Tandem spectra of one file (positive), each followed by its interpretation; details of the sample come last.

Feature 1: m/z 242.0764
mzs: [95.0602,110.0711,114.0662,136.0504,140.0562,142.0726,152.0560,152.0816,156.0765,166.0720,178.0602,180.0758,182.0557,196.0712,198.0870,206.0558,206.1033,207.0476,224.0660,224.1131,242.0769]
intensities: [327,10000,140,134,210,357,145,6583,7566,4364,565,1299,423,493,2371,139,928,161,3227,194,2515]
ann: [null,"C5H8N3+",null,null,null,null,null,"C7H10N3O+ loss of C2H2O4","C6H10N3O2+ loss of C3H2O3",null,"C8H8N3O2+ loss of CH2O2 + H2O","C8H10N3O2+ loss of CH2O3","C7H8N3O3+ loss of C2H4O2","C8H10N3O3+ loss of CH2O2","C8H12N3O3+ loss of CO2",null,null,null,"C9H10N3O4+ loss of H2O",null,"C9H12N3O5+ precursor"]
Result: Likely formula C9H11N3O5 ([M+H]+, ion C9H12N3O5+). Class: Carboxylic acids and derivatives. Estimated probability 0.97. RT = 2.2 min.
Chance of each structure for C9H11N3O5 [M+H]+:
O=C(O)CC(=O)NC(Cc1cnc[nH]1)C(=O)O (in silico) 22%
none of these 78%

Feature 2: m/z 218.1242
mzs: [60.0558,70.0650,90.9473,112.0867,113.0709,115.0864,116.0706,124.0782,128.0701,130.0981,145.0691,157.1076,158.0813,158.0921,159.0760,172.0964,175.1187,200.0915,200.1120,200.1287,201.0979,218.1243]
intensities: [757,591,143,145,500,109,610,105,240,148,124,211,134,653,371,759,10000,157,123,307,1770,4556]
ann: [null,"C4H8N+",null,null,"C5H9N2O+",null,"C5H10NO2+",null,null,null,null,null,null,"C6H12N3O2+ loss of CH4N2O",null,null,"C6H15N4O2+ loss of HNCO",null,null,null,"C7H13N4O3+ loss of NH3","C7H16N5O3+ precursor"]
Result: Likely formula C7H15N5O3 ([M+H]+, ion C7H16N5O3+). Class: Carboxylic acids and derivatives. Estimated probability 0.97. RT = 2.2 min.
Chance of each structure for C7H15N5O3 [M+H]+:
NC(=O)NC(CCCN=C(N)N)C(=O)O 49%
none of these 51%

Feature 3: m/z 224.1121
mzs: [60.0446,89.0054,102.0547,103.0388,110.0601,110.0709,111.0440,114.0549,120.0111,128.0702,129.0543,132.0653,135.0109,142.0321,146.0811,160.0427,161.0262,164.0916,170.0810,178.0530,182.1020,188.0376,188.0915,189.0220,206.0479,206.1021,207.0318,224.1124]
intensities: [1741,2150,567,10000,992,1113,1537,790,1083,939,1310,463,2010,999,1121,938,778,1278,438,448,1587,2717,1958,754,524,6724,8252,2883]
ann: ["C2H6NO+",null,"C4H8NO2+","C4H7O3+","C6H8NO+",null,"C6H7O2+","C5H8NO2+",null,"C6H10NO2+ loss of C2H8O4","C6H9O3+ loss of C2H9NO3","C5H10NO3+ loss of C3H8O3",null,null,"C6H12NO3+ loss of C2H6O3",null,null,"C6H14NO4+ loss of C2H4O2","C8H12NO3+ loss of 3 H2O",null,"C6H16NO5+ loss of C2H2O",null,"C8H14NO4+ loss of 2 H2O",null,null,"C8H16NO5+ loss of H2O",null,"C8H18NO6+ precursor"]
Result: Likely formula C8H17NO6 ([M+H]+, ion C8H18NO6+). Class: Organooxygen compounds. Estimated probability 1.00. RT = 2.2 min.
Chance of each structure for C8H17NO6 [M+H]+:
N-(1,3,4,5,6-pentahydroxyhexan-2-yl)acetamide, CC(=O)NC(CO)C(O)C(O)C(O)CO 18%
N-[(2S,3R,4R,5R)-2,3,4,5,6-pentahydroxyhexyl]acetamide, CC(=O)NCC(O)C(O)C(O)C(O)CO 9%
none of these 73%

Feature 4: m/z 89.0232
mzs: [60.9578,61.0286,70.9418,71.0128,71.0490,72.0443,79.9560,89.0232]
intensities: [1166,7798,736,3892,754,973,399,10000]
ann: [null,"C2H5O2+ loss of CO",null,"C3H3O2+ loss of H2O",null,null,null,"C3H5O3+ precursor"]
Result: The ion is C3H5O3+. Possibly formed in the source. Estimated probability 1.00. RT = 2.2 min

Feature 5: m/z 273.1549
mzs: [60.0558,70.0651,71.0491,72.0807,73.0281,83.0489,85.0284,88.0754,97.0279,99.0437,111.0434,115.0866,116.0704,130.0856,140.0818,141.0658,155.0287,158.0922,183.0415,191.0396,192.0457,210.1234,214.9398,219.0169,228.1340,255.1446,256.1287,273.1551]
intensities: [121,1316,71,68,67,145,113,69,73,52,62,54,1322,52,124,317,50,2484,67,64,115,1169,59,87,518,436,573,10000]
ann: [null,"C4H8N+",null,null,null,null,null,null,null,null,null,null,"C5H10NO2+",null,null,null,null,"C6H12N3O2+",null,null,null,"C10H16N3O2+ loss of CH5NO2",null,null,"C10H18N3O3+ loss of CH3NO","C11H19N4O3+ loss of H2O","C11H18N3O4+ loss of NH3","C11H21N4O4+ precursor"]
Result: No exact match. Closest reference: a known compound, Cc1[nH]c(NCCCC(N)C(=O)O)nc1O ([M+H]+ 229.1295), shifted by +44.0262 (+C2H4O). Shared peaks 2, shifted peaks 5. That gives C11H20N4O4 ([M+H]+). The scaffold is a hypothesis. RT = 2.2 min

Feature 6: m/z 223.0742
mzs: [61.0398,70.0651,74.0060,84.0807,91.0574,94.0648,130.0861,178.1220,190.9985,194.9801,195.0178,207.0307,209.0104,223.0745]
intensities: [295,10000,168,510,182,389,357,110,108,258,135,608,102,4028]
ann: [null,"C4H8N+",null,"C5H10N+",null,null,null,null,null,null,null,null,null,"C7H15N2O4S+ precursor"]
Result: Likely formula C7H14N2O4S ([M+H]+, ion C7H15N2O4S+). Class: Carboxylic acids and derivatives. Estimated probability 0.92. RT = 2.3 min.
Chance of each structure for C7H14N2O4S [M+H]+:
2-(pyrrolidine-2-carbonylamino)ethanesulfonic acid, O=C(NCCS(=O)(=O)O)C1CCCN1 44%
none of these 56%

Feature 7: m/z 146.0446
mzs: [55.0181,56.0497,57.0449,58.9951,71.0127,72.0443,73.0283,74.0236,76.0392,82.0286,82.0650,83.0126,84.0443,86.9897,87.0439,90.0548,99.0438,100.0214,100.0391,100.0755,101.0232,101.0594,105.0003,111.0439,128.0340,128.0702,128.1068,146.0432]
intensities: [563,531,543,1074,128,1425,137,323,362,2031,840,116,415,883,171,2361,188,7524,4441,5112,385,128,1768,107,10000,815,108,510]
ann: ["C3H3O+ loss of C2H5NO3","C3H6N+ loss of C2H2O4",null,null,null,"C3H6NO+ loss of C2H2O3",null,null,null,"C4H4NO+ loss of CH2O2 + H2O",null,null,"C4H6NO+ loss of CH2O3",null,null,"C3H8NO2+ loss of C2O2",null,null,"C4H6NO2+ loss of CH2O2",null,null,null,null,null,"C5H6NO3+ loss of H2O",null,null,"C5H8NO4+ precursor"]
Result: The ion is C5H8NO4+. Estimated probability 1.00. RT = 2.3 min.
Chance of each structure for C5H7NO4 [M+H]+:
2-iminopentanedioic acid, N=C(CCC(=O)O)C(=O)O 14%
none of these 86%

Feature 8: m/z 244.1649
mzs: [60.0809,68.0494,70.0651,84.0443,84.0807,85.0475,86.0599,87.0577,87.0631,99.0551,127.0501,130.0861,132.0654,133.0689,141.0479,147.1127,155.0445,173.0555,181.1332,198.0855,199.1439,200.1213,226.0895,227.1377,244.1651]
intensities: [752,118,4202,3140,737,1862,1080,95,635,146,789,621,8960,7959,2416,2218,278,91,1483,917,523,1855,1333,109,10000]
ann: ["C3H10N+",null,"C4H8N+","C4H6NO+","C5H10N+",null,"C4H8NO+",null,null,null,"C5H7N2O2+","C6H12NO2+","C5H10NO3+",null,null,"C6H15N2O2+ loss of C5H7NO",null,null,"C10H17N2O+ loss of CH5NO2",null,"C10H19N2O2+ loss of CH3NO",null,null,null,"C11H22N3O3+ precursor"]
Result: Likely formula C11H21N3O3 ([M+H]+, ion C11H22N3O3+). Class: Carboxylic acids and derivatives. Estimated probability 0.98. RT = 2.3 min.
Chance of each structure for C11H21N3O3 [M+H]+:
N6-Prolyl-Lysine, NC(CCCCNC(=O)C1CCCN1)C(=O)O 49%
prolyllysine, NCCCCC(NC(=O)C1CCCN1)C(=O)O 7%
none of these 44%

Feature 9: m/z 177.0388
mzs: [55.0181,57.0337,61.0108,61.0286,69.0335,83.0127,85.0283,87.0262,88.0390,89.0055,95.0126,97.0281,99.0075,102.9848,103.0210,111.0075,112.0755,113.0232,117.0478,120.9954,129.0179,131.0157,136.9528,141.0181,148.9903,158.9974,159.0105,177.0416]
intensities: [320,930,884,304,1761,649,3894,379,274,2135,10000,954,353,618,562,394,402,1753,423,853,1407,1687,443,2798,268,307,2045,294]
ann: ["C3H3O+","C3H5O+",null,null,"C4H5O+","C4H3O2+ loss of C2H6O4","C4H5O2+ loss of C2H4O4",null,null,null,"C5H3O2+ loss of CH6O4","C5H5O2+ loss of CH4O4",null,null,null,"C5H3O3+ loss of CH6O3",null,"C5H5O3+ loss of CH2O2 + H2O",null,null,"C5H5O4+ loss of CH4O2",null,null,"C6H5O4+ loss of 2 H2O",null,null,null,null]
Result: C6H8O6, [M+H]+: Ascorbic acid or an isomer (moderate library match). O=C1OC(C(O)CO)C(O)=C1O The isomer OCC(O)c1oc(O)c(O)c1O fits about as well. Class: Organoheterocyclic compounds > Dihydrofurans. RT = 2.3 min

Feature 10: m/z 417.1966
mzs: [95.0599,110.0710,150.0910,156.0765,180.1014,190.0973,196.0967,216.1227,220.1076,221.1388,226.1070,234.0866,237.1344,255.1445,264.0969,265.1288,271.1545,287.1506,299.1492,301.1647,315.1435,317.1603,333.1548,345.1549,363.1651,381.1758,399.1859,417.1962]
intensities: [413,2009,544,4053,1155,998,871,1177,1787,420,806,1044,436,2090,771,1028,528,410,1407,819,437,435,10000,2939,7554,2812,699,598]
ann: ["C5H7N2+","C5H8N3+","C9H12NO+","C6H10N3O2+","C10H14NO2+","C10H12N3O+","C10H14NO3+","C10H18NO4+","C11H14N3O2+",null,"C11H16NO4+",null,"C11H17N4O2+","C11H19N4O3+",null,"C12H17N4O3+",null,"C15H19N4O2+",null,null,"C15H23O7+","C16H21N4O3+",null,null,"C17H23N4O5+ loss of 3 H2O","C17H25N4O6+ loss of 2 H2O","C17H27N4O7+ loss of H2O","C17H29N4O8+ precursor"]
Result: Likely formula C17H28N4O8 ([M+H]+, ion C17H29N4O8+). Class: Carboxylic acids and derivatives. Estimated probability 0.96. RT = 2.3 min.
Chance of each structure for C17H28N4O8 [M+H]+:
CC(C)C(NCC(=O)C(O)C(O)C(O)CO)C(=O)NC(Cc1cnc[nH]1)C(=O)O (in silico) 9%
CC(C)C(NCC1(O)OCC(O)C(O)C1O)C(=O)NC(Cc1cnc[nH]1)C(=O)O 8%
CC(C)C(NCC1(O)OC(CO)C(O)C1O)C(=O)NC(Cc1cnc[nH]1)C(=O)O 6%
none of these 77%

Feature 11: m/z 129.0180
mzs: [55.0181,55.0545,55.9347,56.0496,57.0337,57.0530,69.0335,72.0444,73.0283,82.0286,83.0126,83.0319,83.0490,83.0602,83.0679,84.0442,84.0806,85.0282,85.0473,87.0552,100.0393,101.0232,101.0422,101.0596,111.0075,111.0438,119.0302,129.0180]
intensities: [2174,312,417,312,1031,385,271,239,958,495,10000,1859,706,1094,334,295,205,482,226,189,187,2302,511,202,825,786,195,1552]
ann: ["C3H3O+ loss of C2H2O3",null,null,null,"C3H5O+ loss of C2O3",null,null,null,"C3H5O2+ loss of C2O2",null,"C4H3O2+ loss of CH2O2",null,null,null,null,null,null,"C4H5O2+ loss of CO2",null,null,null,"C4H5O3+ loss of CO",null,null,"C5H3O3+ loss of H2O",null,null,"C5H5O4+ precursor"]
Result: The ion is C5H5O4+. Possibly formed in the source. Estimated probability 1.00. RT = 2.4 min

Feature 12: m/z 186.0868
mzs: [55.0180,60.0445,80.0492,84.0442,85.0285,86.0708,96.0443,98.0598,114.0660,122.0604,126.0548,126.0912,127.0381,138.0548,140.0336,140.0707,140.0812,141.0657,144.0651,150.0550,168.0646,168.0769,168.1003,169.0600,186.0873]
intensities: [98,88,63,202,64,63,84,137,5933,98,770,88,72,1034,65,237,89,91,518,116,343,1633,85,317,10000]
ann: [null,null,null,null,null,null,null,null,"C4H8N3O+ loss of C3H4O2",null,"C6H8NO2+ loss of CH4N2O",null,null,null,null,null,null,null,"C6H10NO3+ loss of CH2N2",null,null,"C7H10N3O2+ loss of H2O",null,"C7H9N2O3+ loss of NH3","C7H12N3O3+ precursor"]
Result: Likely formula C7H11N3O3 ([M+H]+, ion C7H12N3O3+). Estimated probability 0.86. RT = 2.4 min

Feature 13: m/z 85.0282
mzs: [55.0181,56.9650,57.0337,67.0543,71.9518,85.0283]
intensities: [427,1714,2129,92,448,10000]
ann: ["C3H3O+ loss of CH2O",null,"C3H5O+ loss of CO",null,null,"C4H5O2+ precursor"]
Result: The ion is C4H5O2+. Estimated probability 0.99. RT = 2.4 min

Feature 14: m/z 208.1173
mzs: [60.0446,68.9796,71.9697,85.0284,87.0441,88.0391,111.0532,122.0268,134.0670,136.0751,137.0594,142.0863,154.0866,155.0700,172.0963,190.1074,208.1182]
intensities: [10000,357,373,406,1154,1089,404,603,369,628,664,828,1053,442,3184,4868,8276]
ann: ["C2H6NO+",null,null,"C4H5O2+","C4H7O2+","C3H6NO2+",null,null,null,"C8H10NO+ loss of H8O4","C8H9O2+ loss of H9NO3","C7H12NO2+ loss of CH6O3","C8H12NO2+ loss of 3 H2O","C8H11O3+ loss of 2 H2O + NH3","C8H14NO3+ loss of 2 H2O","C8H16NO4+ loss of H2O","C8H18NO5+ precursor"]
Result: Likely formula C8H17NO5 ([M+H]+, ion C8H18NO5+). Estimated probability 0.92. RT = 2.4 min

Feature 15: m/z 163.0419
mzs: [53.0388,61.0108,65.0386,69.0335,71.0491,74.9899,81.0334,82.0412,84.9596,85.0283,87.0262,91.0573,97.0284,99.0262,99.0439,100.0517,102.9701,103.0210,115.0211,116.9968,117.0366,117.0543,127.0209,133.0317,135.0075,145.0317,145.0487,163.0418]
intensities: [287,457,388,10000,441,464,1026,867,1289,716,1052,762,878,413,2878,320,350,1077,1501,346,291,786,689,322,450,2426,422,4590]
ann: [null,"C2H5S+",null,"C4H5O+ loss of C2H6O2S","C4H7O+ loss of C2H4O2S","C2H3OS+ loss of C4H8O2","C5H5O+ loss of CH6O2S",null,null,"C4H5O2+ loss of C2H6OS","C4H7S+ loss of C2H4O3","C4H11S+ loss of C2O3","C5H5O2+ loss of CH6OS","C5H7S+ loss of CH2O2 + H2O","C5H7O2+ loss of CH4OS",null,null,"C4H7OS+ loss of C2H4O2","C5H7OS+ loss of CH4O2",null,null,"C5H9O3+ loss of CH2S","C6H7OS+ loss of 2 H2O",null,null,"C6H9O2S+ loss of H2O",null,"C6H11O3S+ precursor"]
Result: The ion is C6H11O3S+. Estimated probability 0.99. RT = 2.4 min

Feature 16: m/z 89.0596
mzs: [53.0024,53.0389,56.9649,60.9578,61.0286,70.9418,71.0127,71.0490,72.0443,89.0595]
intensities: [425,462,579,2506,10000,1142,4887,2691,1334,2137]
ann: [null,"C4H5+ loss of 2 H2O",null,null,"C2H5O2+ loss of C2H4",null,null,"C4H7O+ loss of H2O",null,"C4H9O2+ precursor"]
Result: Likely formula C4H8O2 ([M+H]+, ion C4H9O2+). Estimated probability 1.00. RT = 2.4 min.
Chance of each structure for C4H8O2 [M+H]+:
isobutanoate, CC(C)C(=O)O 8%
Ethyl acetate, CCOC(C)=O 7%
1-hydroperoxy-1-methylcyclopropane, CC1(OO)CC1 4%
1,4-Dioxane, C1COCCO1 4%
but-3-ene-2,2-diol, C=CC(C)(O)O 3%
none of these 74%

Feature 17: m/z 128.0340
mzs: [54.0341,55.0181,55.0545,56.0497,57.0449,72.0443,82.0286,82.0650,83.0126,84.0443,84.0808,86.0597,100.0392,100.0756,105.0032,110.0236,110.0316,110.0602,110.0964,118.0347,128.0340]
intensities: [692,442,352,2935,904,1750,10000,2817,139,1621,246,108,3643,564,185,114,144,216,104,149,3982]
ann: ["C3H4N+ loss of C2H2O3","C3H3O+ loss of C2H3NO2",null,"C3H6N+ loss of C2O3",null,"C3H6NO+ loss of C2O2","C4H4NO+ loss of CH2O2",null,null,"C4H6NO+ loss of CO2",null,null,"C4H6NO2+ loss of CO",null,null,null,null,null,null,null,"C5H6NO3+ precursor"]
Result: The ion is C5H6NO3+. Estimated probability 0.99. RT = 2.5 min

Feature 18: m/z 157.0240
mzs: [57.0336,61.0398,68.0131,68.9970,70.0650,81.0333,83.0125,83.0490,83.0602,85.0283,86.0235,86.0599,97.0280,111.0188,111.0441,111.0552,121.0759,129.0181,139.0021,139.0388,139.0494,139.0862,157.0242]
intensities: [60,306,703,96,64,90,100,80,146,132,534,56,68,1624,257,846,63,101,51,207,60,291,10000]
ann: [null,null,"C3H2NO+ loss of C2H3NO3","C3HO2+ loss of C2H4N2O2",null,null,"C4H3O2+ loss of CH2N2O2",null,null,"C4H5O2+ loss of CN2O2","C3H4NO2+ loss of C2HNO2",null,null,"C4H3N2O2+ loss of CH2O2",null,null,null,null,null,null,null,null,"C5H5N2O4+ precursor"]
Result: Likely formula C5H4N2O4 ([M+H]+, ion C5H5N2O4+). Class: Diazines. Estimated probability 1.00. RT = 2.5 min.
Chance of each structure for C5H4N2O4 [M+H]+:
Orotic acid, O=C(O)c1cc(O)nc(O)n1 31%
5-hydroxy-6-oxo-1H-pyrimidine-2-carboxylic acid, O=C(O)c1ncc(O)c(=O)[nH]1 7%
5,6-dioxo-1,4-dihydropyrazine-2-carboxylic acid, O=C(O)c1c[nH]c(=O)c(=O)[nH]1 3%
none of these 59%

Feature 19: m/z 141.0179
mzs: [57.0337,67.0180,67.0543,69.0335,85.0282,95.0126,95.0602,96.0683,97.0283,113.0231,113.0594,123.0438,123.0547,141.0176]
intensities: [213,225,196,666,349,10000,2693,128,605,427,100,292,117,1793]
ann: [null,null,null,"C4H5O+ loss of C2O3",null,"C5H3O2+ loss of CH2O2",null,null,"C5H5O2+ loss of CO2","C5H5O3+ loss of CO",null,null,null,"C6H5O4+ precursor"]
Result: The ion is C6H5O4+. Estimated probability 1.00. RT = 2.5 min

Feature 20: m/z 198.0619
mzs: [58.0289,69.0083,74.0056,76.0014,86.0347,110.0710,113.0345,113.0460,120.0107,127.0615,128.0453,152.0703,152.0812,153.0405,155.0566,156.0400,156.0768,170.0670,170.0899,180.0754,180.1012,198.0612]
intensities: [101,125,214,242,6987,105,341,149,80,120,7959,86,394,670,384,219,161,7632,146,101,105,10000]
ann: [null,null,null,null,null,null,"C4H5N2O2+ loss of C2H3N3O",null,null,null,"C4H6N3O2+ loss of C2H2N2O",null,null,"C5H5N4O2+ loss of CH3NO","C5H7N4O2+ loss of HNCO",null,null,"C5H8N5O2+ loss of CO",null,null,null,"C6H8N5O3+ precursor"]
Result: Likely formula C6H7N5O3 ([M+H]+, ion C6H8N5O3+). Estimated probability 0.95. RT = 2.5 min.
Chance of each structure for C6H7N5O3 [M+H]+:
CN1C(=O)NC(=O)C12N=C(N)NC2=O 5%
CN1C(=O)NC2=NNC=NC2(O)C1=O 5%
none of these 90%

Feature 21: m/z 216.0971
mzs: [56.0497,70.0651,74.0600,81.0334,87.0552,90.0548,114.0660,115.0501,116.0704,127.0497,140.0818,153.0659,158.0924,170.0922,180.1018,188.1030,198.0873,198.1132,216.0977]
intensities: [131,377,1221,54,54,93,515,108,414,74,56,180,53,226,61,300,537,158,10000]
ann: ["C3H6N+","C4H8N+","C3H8NO+","C5H5O+","C3H7N2O+","C3H8NO2+","C4H8N3O+","C4H7N2O2+","C5H10NO2+","C5H7N2O2+ loss of C3H7NO2","C6H10N3O+ loss of C2H4O3","C7H9N2O2+ loss of CH5NO2","C6H12N3O2+ loss of C2H2O2","C7H12N3O2+ loss of CH2O2",null,"C7H14N3O3+ loss of CO","C8H12N3O3+ loss of H2O",null,"C8H14N3O4+ precursor"]
Result: Ion formula probably C8H14N3O4+. Class: Carboxylic acids and derivatives. Estimated probability 0.90. RT = 2.5 min

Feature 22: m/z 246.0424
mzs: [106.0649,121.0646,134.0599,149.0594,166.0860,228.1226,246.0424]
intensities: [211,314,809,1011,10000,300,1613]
ann: [null,null,"C8H8NO+","C9H9O2+ loss of H3NO3S","C9H12NO2+ loss of SO3",null,"C9H12NO5S+ precursor"]
Result: Ion formula probably C9H12NO5S+. Estimated probability 0.78. RT = 2.6 min

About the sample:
Source: Homo sapiens
Sample metadata: method: LC-MS/MS positive, data-dependent MS2 setting IE2; treatment: nonsmokers; material: urine
Title: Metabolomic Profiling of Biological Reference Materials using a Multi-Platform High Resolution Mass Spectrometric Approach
